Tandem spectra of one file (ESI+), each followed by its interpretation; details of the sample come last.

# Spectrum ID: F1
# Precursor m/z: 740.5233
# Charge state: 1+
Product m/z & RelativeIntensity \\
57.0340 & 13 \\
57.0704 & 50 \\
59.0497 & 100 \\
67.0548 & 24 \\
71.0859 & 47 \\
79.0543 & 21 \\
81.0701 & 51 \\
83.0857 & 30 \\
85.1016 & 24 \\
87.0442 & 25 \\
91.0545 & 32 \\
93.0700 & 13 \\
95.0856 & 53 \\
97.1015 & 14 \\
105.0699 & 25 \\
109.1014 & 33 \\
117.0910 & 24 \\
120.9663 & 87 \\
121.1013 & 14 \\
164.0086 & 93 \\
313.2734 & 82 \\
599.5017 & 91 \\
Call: Fragments are those of a phosphatidylethanolamine. Mass fits PE 36:4, C41H74NO8P, as [M+H]+. Eluted at 7.7 min.
Peak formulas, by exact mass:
- m/z 57.0340 C3H5O+
- m/z 57.0704 C4H9+
- m/z 59.0497 C3H7O+
- m/z 67.0548 C5H7+
- m/z 71.0859 C5H11+
- m/z 79.0543 C6H7+
- m/z 81.0701 C6H9+
- m/z 83.0857 C6H11+
- m/z 85.1016 C6H13+
- m/z 87.0442 C4H7O2+
- m/z 91.0545 C7H7+
- m/z 93.0700 C7H9+
- m/z 95.0856 C7H11+
- m/z 97.1015 C7H13+
- m/z 105.0699 C8H9+
- m/z 109.1014 C8H13+
- m/z 117.0910 C6H13O2+
- m/z 121.1013 C9H13+
- m/z 313.2734 C19H37O3+
- m/z 599.5017 C39H67O4+

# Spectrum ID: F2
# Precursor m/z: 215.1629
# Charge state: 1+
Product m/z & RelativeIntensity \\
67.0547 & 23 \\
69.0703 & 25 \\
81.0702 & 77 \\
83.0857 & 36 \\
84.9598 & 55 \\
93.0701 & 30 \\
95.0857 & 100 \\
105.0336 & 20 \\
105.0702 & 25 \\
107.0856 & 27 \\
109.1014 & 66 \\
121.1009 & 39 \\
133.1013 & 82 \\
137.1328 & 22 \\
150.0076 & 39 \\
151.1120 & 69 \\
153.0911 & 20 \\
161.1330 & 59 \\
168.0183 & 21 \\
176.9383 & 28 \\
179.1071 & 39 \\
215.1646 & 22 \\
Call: Ion C12H23O3+, likely [M+H]+ of C12H22O3; structure open. Confidence 0.94. Eluted at 8.4 min.
Peak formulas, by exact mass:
- m/z 67.0547 C5H7+
- m/z 69.0703 C5H9+
- m/z 81.0702 C6H9+
- m/z 83.0857 C6H11+
- m/z 93.0701 C7H9+
- m/z 95.0857 C7H11+
- m/z 105.0702 C8H9+
- m/z 107.0856 C8H11+
- m/z 109.1014 C8H13+
- m/z 121.1009 C9H13+ (C3H10O3 lost)
- m/z 133.1013 C10H13+ (C2H10O3 lost)
- m/z 137.1328 C10H17+ (C2H6O3 lost)
- m/z 151.1120 C10H15O+ (C2H8O2 lost)
- m/z 153.0911 C9H13O2+ (C3H10O lost)
- m/z 161.1330 C12H17+ (3 H2O lost)
- m/z 215.1646 C12H23O3+ (precursor)

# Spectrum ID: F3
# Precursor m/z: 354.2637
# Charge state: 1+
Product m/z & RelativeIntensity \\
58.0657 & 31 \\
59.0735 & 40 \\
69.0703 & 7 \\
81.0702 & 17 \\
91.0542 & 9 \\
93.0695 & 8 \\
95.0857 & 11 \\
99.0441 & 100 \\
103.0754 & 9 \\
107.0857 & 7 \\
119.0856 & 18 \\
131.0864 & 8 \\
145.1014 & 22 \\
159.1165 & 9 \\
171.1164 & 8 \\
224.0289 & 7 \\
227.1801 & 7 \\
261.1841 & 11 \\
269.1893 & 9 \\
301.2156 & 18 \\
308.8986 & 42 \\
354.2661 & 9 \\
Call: Composition C20H36NO4+; not identified further. Confidence 0.93. Eluted at 5.0 min.
Peak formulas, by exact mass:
- m/z 69.0703 C5H9+
- m/z 81.0702 C6H9+
- m/z 91.0542 C7H7+
- m/z 93.0695 C7H9+
- m/z 95.0857 C7H11+
- m/z 99.0441 C5H7O2+
- m/z 103.0754 C5H11O2+
- m/z 107.0857 C8H11+
- m/z 119.0856 C9H11+
- m/z 131.0864 C10H11+
- m/z 145.1014 C11H13+
- m/z 159.1165 C12H15+
- m/z 171.1164 C13H15+
- m/z 227.1801 C17H23+
- m/z 261.1841 C17H25O2+ (C3H11NO2 lost)
- m/z 269.1893 C19H25O+ (CH11NO3 lost)
- m/z 301.2156 C20H29O2+ (2 H2O + NH3 lost)
- m/z 354.2661 C20H36NO4+ (precursor)

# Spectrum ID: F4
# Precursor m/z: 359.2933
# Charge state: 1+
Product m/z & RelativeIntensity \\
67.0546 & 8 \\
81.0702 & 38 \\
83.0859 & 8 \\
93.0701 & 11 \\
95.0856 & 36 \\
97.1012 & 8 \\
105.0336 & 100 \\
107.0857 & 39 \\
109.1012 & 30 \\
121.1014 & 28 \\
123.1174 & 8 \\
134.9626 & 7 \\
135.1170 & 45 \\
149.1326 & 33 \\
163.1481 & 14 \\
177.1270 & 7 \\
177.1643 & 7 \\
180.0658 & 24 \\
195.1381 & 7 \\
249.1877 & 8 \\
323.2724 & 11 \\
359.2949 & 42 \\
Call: Composition C24H39O2+; not identified further. Class: Steroids and steroid derivatives. Confidence 1.00. Eluted at 8.6 min.
Peak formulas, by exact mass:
- m/z 67.0546 C5H7+
- m/z 81.0702 C6H9+
- m/z 83.0859 C6H11+
- m/z 93.0701 C7H9+
- m/z 95.0856 C7H11+
- m/z 97.1012 C7H13+
- m/z 105.0336 C7H5O+
- m/z 107.0857 C8H11+
- m/z 109.1012 C8H13+
- m/z 121.1014 C9H13+
- m/z 123.1174 C9H15+
- m/z 135.1170 C10H15+
- m/z 149.1326 C11H17+
- m/z 163.1481 C12H19+
- m/z 177.1270 C12H17O+
- m/z 177.1643 C13H21+
- m/z 195.1381 C12H19O2+
- m/z 323.2724 C24H35+ (2 H2O lost)
- m/z 359.2949 C24H39O2+ (precursor)

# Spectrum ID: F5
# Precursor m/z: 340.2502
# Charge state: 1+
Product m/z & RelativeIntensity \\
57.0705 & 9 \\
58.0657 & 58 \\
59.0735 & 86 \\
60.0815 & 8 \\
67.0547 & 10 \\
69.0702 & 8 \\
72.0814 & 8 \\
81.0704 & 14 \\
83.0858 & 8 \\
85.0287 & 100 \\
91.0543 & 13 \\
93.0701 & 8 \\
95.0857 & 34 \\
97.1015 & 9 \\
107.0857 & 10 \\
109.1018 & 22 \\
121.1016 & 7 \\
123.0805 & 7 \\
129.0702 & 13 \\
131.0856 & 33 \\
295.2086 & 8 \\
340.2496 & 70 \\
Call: Composition C19H34NO4+; not identified further. Class: Fatty Acyls. Confidence 1.00. Eluted at 5.2 min.
Peak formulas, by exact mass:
- m/z 57.0705 C4H9+
- m/z 58.0657 C3H8N+
- m/z 60.0815 C3H10N+
- m/z 67.0547 C5H7+
- m/z 69.0702 C5H9+
- m/z 72.0814 C4H10N+
- m/z 81.0704 C6H9+
- m/z 83.0858 C6H11+
- m/z 85.0287 C4H5O2+
- m/z 91.0543 C7H7+
- m/z 93.0701 C7H9+
- m/z 95.0857 C7H11+
- m/z 97.1015 C7H13+
- m/z 107.0857 C8H11+
- m/z 109.1018 C8H13+
- m/z 121.1016 C9H13+
- m/z 123.0805 C8H11O+
- m/z 129.0702 C10H9+
- m/z 131.0856 C10H11+
- m/z 340.2496 C19H34NO4+ (precursor)

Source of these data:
Species: Homo sapiens
Mass spectrometer: Q Exactive
This injection: extract: methanol; method: C18 positive ESI, Q Exactive; clinical group: healthy; material: urine
Title: Amerindians UrbanizationGradient
MassIVE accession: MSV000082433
